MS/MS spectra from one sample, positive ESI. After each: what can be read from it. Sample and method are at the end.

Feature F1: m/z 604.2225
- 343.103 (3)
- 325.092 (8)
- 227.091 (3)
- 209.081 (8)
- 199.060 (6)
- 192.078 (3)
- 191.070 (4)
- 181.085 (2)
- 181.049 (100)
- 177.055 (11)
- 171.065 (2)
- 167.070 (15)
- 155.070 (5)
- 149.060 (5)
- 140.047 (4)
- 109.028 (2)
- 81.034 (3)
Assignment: C26H38NO15+; most likely C26H34O15 as [M+NH4]+. No structure assigned. Class: Tannins. Confidence 0.98. It comes off at 2.4 min.
Ranked candidates for C26H34O15 [M+NH4]+: 0.45 COc1cc(C(=O)OCC2OC(OC(CO)C(O)c3cc(OC)c(O)c(OC)c3)C(O)C(O)C2O)cc(OC)c1O; 0.10 COc1cc(C(=O)OCC2OC(Oc3c(OC)cc(C(O)C(O)CO)cc3OC)C(O)C(O)C2O)cc(OC)c1O (in silico); 0.45 none of these
Peaks: 149.060 C9H9O2+; 155.070 C8H11O3+; 167.070 C9H11O3+; 177.055 C10H9O3+; 181.049 C9H9O4+; 199.060 C9H11O5+; 209.081 C11H13O4+; 325.092 C15H17O8+

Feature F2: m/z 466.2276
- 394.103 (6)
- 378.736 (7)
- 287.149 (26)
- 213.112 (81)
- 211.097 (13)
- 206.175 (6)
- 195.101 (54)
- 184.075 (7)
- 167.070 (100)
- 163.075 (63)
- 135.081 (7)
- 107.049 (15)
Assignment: C20H36NO11+; most likely C20H32O11 as [M+NH4]+. No structure assigned. Confidence 0.98. It comes off at 2.4 min.
Ranked candidates for C20H32O11 [M+NH4]+: 0.14 COc1cc(CCCO)cc(OC)c1OC(CO)COC1OC(CO)C(O)C(O)C1O (in silico); 0.06 COc1cc(OC(CO)COC2OC(CO)C(O)C(O)C2O)c(OC)cc1CCCO; 0.80 none of these
Peaks: 107.049 C7H7O+; 163.075 C10H11O2+; 167.070 C9H11O3+; 184.075 C12H10NO+; 195.101 C11H15O3+; 206.175 C10H24NO3+; 211.097 C11H15O4+; 213.112 C11H17O4+; 287.149 C14H23O6+

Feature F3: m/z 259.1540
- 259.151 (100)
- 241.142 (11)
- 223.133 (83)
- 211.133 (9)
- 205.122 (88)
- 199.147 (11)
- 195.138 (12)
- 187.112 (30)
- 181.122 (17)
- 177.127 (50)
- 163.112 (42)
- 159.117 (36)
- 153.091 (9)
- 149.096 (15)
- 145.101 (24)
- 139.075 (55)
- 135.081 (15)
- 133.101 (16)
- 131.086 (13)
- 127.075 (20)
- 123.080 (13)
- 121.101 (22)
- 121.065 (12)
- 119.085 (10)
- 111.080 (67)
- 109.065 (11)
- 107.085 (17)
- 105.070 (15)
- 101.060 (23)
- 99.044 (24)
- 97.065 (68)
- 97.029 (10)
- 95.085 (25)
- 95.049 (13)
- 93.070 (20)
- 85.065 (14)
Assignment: Not annotated. It comes off at 2.5 min.

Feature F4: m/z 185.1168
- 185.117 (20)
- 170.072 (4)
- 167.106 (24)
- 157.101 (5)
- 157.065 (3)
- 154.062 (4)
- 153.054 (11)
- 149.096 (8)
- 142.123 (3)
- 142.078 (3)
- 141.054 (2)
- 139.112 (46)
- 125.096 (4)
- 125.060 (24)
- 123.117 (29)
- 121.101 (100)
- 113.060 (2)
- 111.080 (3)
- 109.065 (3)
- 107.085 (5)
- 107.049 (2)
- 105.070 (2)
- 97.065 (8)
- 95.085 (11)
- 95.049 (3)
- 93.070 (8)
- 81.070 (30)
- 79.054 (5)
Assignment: Composition C10H17O3+; not identified further. Confidence 1.00. It comes off at 2.5 min.
Peaks: 79.054 C6H7+; 81.070 C6H9+; 93.070 C7H9+ (loss of C3H8O3); 95.085 C7H11+ (loss of C3H6O3); 97.065 C6H9O+ (loss of C4H8O2); 107.085 C8H11+ (loss of C2H6O3); 123.117 C9H15+ (loss of CH2O3); 125.060 C7H9O2+ (loss of C3H8O); 139.112 C9H15O+ (loss of CH2O2); 149.096 C10H13O+ (loss of 2 H2O); 167.106 C10H15O2+ (loss of H2O); 185.117 C10H17O3+ precursor

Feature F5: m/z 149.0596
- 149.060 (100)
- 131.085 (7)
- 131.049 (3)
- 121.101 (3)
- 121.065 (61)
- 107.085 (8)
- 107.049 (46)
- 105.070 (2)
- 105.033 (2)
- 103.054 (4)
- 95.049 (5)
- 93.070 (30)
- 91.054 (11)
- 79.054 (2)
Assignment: Composition C9H9O2+; not identified further. Confidence 1.00. It comes off at 2.5 min.
Peaks: 91.054 C7H7+ (loss of C2H2O2); 93.070 C7H9+ (loss of C2O2); 95.049 C6H7O+ (loss of C3H2O); 103.054 C8H7+ (loss of CH2O2); 107.049 C7H7O+ (loss of C2H2O); 121.065 C8H9O+ (loss of CO); 131.049 C9H7O+ (loss of H2O); 149.060 C9H9O2+ precursor

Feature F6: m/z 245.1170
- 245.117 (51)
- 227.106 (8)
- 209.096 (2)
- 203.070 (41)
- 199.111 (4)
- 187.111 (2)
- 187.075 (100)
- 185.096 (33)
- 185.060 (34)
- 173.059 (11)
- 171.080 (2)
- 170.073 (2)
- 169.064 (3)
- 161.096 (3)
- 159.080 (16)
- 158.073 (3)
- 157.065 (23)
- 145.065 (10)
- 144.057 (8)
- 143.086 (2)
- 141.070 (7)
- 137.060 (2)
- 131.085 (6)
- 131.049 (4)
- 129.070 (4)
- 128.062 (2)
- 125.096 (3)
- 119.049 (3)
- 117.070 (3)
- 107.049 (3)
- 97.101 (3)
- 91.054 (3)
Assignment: Composition C15H17O3+; not identified further. Confidence 1.00. It comes off at 2.6 min.
Peaks: 129.070 C10H9+; 131.085 C10H11+; 141.070 C11H9+; 145.065 C10H9O+; 157.065 C11H9O+ (loss of C4H8O2); 159.080 C11H11O+ (loss of C4H6O2); 173.059 C11H9O2+ (loss of C4H8O); 185.060 C12H9O2+ (loss of C3H8O); 185.096 C13H13O+ (loss of C2H4O2); 187.075 C12H11O2+ (loss of C3H6O); 203.070 C12H11O3+ (loss of C3H6); 227.106 C15H15O2+ (loss of H2O); 245.117 C15H17O3+ precursor

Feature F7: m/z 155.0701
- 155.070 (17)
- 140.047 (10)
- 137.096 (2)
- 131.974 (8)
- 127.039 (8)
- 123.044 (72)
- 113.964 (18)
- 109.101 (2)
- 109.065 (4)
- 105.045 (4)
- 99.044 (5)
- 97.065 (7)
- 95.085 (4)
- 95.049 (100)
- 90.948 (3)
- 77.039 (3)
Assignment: Composition C8H11O3+; not identified further. Confidence 1.00. It comes off at 2.6 min.
Peaks: 95.049 C6H7O+ (loss of C2H4O2); 97.065 C6H9O+ (loss of C2H2O2); 99.044 C5H7O2+ (loss of C3H4O); 123.044 C7H7O2+ (loss of CH4O); 127.039 C6H7O3+ (loss of C2H4); 155.070 C8H11O3+ precursor

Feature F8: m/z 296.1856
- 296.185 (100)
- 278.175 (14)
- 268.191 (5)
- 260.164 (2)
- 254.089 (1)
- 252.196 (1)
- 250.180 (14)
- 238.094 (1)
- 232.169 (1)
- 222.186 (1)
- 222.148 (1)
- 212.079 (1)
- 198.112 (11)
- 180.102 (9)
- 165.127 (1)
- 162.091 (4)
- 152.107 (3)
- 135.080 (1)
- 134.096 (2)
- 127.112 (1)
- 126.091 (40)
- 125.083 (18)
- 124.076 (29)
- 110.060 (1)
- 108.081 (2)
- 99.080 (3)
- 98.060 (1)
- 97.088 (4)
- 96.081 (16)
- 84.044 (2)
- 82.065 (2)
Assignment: Composition C16H26NO4+; not identified further. Confidence 0.99. It comes off at 2.8 min.
Peaks: 84.044 C4H6NO+; 96.081 C6H10N+; 99.080 C6H11O+; 108.081 C7H10N+; 124.076 C7H10NO+; 126.091 C7H12NO+; 134.096 C9H12N+; 152.107 C9H14NO+; 162.091 C10H12NO+; 180.102 C10H14NO2+; 198.112 C10H16NO3+ (loss of C6H10O); 250.180 C15H24NO2+ (loss of CH2O2); 260.164 C16H22NO2+ (loss of 2 H2O); 268.191 C15H26NO3+ (loss of CO); 278.175 C16H24NO3+ (loss of H2O); 296.185 C16H26NO4+ precursor

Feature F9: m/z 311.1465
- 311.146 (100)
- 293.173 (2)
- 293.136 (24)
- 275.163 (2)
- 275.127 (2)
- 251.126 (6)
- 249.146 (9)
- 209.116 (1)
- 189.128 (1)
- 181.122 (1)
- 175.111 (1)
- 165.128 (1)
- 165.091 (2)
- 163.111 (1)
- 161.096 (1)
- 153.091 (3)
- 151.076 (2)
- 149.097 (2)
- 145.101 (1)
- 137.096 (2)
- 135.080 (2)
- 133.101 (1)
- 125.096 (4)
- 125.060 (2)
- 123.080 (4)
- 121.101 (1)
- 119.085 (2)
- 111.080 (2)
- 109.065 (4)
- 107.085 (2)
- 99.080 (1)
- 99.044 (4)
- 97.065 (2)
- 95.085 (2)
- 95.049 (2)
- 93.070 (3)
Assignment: C14H24NaO6+; most likely C14H24O6 as [M+Na]+. No structure assigned. Confidence 0.96. It comes off at 2.8 min.
Ranked candidates for C14H24O6 [M+Na]+: 0.27 3,10-dihydroxy-4,9-dimethyldodec-6-enedioic acid, CC(CC=CCC(C)C(O)CC(=O)O)C(O)CC(=O)O; 0.73 none of these
Peaks: 93.070 C7H9+; 95.049 C6H7O+; 95.085 C7H11+; 97.065 C6H9O+; 99.044 C5H7O2+; 99.080 C6H11O+; 107.085 C8H11+; 109.065 C7H9O+; 111.080 C7H11O+; 119.085 C9H11+; 125.060 C7H9O2+; 133.101 C10H13+; 137.096 C9H13O+; 145.101 C11H13+; 149.097 C10H13O+; 151.076 C9H11O2+; 153.091 C9H13O2+; 161.096 C11H13O+; 163.111 C11H15O+; 165.091 C10H13O2+; 165.128 C11H17O+; 175.111 C12H15O+; 181.122 C11H17O2+; 189.128 C13H17O+; 209.116 C12H17O3+; 249.146 C13H22NaO3+ (loss of CH2O3); 251.126 C12H20NaO4+ (loss of C2H4O2); 293.136 C14H22NaO5+ (loss of H2O); 311.146 C14H24NaO6+ precursor

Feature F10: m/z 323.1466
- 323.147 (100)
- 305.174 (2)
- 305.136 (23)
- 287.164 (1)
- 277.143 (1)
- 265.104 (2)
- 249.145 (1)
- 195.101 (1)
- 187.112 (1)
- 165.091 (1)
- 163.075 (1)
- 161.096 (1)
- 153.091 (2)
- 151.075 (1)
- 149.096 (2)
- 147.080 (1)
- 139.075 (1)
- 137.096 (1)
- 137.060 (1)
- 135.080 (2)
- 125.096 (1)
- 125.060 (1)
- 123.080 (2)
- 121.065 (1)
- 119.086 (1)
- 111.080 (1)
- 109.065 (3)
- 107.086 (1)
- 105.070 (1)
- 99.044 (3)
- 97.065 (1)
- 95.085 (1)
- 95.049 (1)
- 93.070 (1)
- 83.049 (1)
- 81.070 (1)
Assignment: C15H24NaO6+; most likely C15H24O6 as [M+Na]+. No structure assigned. Confidence 0.98. It comes off at 2.8 min.
Peaks: 81.070 C6H9+; 83.049 C5H7O+; 93.070 C7H9+; 95.049 C6H7O+; 95.085 C7H11+; 97.065 C6H9O+; 99.044 C5H7O2+; 107.086 C8H11+; 109.065 C7H9O+; 111.080 C7H11O+; 119.086 C9H11+; 121.065 C8H9O+; 125.060 C7H9O2+; 137.060 C8H9O2+; 137.096 C9H13O+; 139.075 C8H11O2+; 147.080 C10H11O+; 149.096 C10H13O+; 151.075 C9H11O2+; 153.091 C9H13O2+; 161.096 C11H13O+; 165.091 C10H13O2+; 187.112 C13H15O+; 195.101 C11H15O3+; 249.145 C13H22NaO3+ (loss of C2H2O3); 265.104 C12H18NaO5+ (loss of C3H6O); 305.136 C15H22NaO5+ (loss of H2O); 323.147 C15H24NaO6+ precursor

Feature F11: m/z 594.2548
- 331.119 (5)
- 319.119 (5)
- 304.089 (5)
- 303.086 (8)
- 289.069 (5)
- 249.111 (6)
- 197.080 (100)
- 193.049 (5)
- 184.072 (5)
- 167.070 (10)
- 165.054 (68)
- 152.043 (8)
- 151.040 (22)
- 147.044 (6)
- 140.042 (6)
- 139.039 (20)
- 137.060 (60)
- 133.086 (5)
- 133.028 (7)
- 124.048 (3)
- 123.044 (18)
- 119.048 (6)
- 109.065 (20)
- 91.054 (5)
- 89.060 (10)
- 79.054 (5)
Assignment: C29H40NO12+; most likely C29H36O12 as [M+NH4]+. No structure assigned. Confidence 0.94. It comes off at 2.8 min.
Peaks: 79.054 C6H7+; 89.060 C4H9O2+; 91.054 C7H7+; 109.065 C7H9O+; 119.048 C8H7O+; 123.044 C7H7O2+; 133.028 C8H5O2+; 133.086 C6H13O3+; 137.060 C8H9O2+; 139.039 C7H7O3+; 147.044 C9H7O2+; 151.040 C8H7O3+; 165.054 C9H9O3+; 167.070 C9H11O3+; 193.049 C10H9O4+; 197.080 C10H13O4+; 249.111 C14H17O4+; 303.086 C16H15O6+

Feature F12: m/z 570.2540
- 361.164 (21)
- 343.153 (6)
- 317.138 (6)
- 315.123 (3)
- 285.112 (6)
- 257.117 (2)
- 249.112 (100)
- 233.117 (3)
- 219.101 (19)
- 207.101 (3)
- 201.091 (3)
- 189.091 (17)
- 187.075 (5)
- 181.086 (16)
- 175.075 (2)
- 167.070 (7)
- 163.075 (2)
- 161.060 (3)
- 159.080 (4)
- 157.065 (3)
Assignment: C27H40NO12+; most likely C27H36O12 as [M+NH4]+. No structure assigned. Confidence 0.97. It comes off at 2.9 min.
Peaks: 167.070 C9H11O3+; 181.086 C10H13O3+; 187.075 C12H11O2+; 189.091 C12H13O2+; 219.101 C13H15O3+; 249.112 C14H17O4+; 285.112 C17H17O4+; 317.138 C18H21O5+; 343.153 C20H23O5+; 361.164 C20H25O6+

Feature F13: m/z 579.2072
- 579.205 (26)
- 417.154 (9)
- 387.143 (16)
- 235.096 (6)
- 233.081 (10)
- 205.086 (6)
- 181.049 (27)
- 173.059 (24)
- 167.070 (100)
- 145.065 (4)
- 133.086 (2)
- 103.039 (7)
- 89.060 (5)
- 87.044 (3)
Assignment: Composition C28H35O13+; not identified further. Class: Lignan glycosides. Confidence 1.00. It comes off at 2.9 min.
Peaks: 89.060 C4H9O2+; 103.039 C4H7O3+; 145.065 C10H9O+; 167.070 C9H11O3+; 173.059 C11H9O2+; 181.049 C9H9O4+; 205.086 C12H13O3+; 233.081 C13H13O4+; 235.096 C13H15O4+; 387.143 C21H23O7+; 417.154 C22H25O8+; 579.205 C28H35O13+ precursor

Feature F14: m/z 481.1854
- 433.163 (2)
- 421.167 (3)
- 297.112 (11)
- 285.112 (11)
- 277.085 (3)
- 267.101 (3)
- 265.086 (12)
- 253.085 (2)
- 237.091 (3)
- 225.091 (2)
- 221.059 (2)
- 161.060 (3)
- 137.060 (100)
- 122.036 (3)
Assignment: Best ion formula, uncertain: C27H29O8+. Confidence 0.86. It comes off at 3.1 min.
Peaks: 137.060 C8H9O2+; 265.086 C17H13O3+; 285.112 C17H17O4+; 297.112 C18H17O4+

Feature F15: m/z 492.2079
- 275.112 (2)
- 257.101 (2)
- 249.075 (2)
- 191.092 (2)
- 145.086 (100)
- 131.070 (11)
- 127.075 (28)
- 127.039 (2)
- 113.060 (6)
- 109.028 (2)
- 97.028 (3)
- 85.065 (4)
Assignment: C21H34NO12+; most likely C21H30O12 as [M+NH4]+. No structure assigned. Confidence 0.93. It comes off at 3.1 min.
Peaks: 85.065 C5H9O+; 113.060 C6H9O2+; 127.075 C7H11O2+; 131.070 C6H11O3+; 145.086 C7H13O3+

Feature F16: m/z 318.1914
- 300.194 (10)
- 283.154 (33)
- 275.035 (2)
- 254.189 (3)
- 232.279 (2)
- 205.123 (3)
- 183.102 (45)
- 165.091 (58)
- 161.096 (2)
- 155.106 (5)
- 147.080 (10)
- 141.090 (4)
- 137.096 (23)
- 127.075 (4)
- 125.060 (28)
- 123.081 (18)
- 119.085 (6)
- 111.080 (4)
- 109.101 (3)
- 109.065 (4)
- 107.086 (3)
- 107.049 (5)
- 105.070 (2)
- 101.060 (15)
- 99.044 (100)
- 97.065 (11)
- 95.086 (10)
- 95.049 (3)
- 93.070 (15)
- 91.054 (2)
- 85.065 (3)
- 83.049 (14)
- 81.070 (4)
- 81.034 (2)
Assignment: C15H28NO6+; most likely C15H24O6 as [M+NH4]+. No structure assigned. Confidence 0.90. It comes off at 3.2 min.
Peaks: 81.070 C6H9+; 83.049 C5H7O+; 93.070 C7H9+; 95.086 C7H11+; 97.065 C6H9O+; 99.044 C5H7O2+; 101.060 C5H9O2+; 107.049 C7H7O+; 111.080 C7H11O+; 119.085 C9H11+; 125.060 C7H9O2+; 137.096 C9H13O+; 141.090 C8H13O2+; 147.080 C10H11O+; 155.106 C9H15O2+; 165.091 C10H13O2+; 183.102 C10H15O3+; 283.154 C15H23O5+ (loss of H2O + NH3)

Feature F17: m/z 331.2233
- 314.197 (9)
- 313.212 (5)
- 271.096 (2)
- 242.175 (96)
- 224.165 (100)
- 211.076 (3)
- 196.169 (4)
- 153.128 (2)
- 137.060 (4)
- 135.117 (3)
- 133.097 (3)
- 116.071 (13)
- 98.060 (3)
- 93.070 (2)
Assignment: Best ion formula, uncertain: C16H31N2O5+. Confidence 0.72. It comes off at 3.2 min.
Peaks: 116.071 C5H10NO2+; 137.060 C8H9O2+; 196.169 C12H22NO+; 224.165 C13H22NO2+; 242.175 C13H24NO3+ (loss of C3H7NO2); 313.212 C16H29N2O4+ (loss of H2O); 314.197 C16H28NO5+ (loss of NH3)

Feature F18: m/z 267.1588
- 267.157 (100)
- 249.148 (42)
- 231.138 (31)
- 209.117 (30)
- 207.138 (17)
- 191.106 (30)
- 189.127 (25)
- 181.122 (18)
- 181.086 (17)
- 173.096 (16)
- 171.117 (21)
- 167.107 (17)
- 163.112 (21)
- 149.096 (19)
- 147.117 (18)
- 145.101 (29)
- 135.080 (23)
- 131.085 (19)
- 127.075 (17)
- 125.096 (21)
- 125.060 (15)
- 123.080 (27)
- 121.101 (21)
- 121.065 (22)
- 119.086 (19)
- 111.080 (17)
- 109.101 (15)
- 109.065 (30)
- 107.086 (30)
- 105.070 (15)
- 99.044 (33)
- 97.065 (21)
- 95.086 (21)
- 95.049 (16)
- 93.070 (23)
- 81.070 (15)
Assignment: Not annotated. It comes off at 3.3 min.

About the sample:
Study organism: Homo sapiens
Acquired on: Q Exactive
Preparation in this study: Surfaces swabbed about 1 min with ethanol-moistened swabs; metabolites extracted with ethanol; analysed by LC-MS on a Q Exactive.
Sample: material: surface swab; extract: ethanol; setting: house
Study: Homechem LCMS data
Tags: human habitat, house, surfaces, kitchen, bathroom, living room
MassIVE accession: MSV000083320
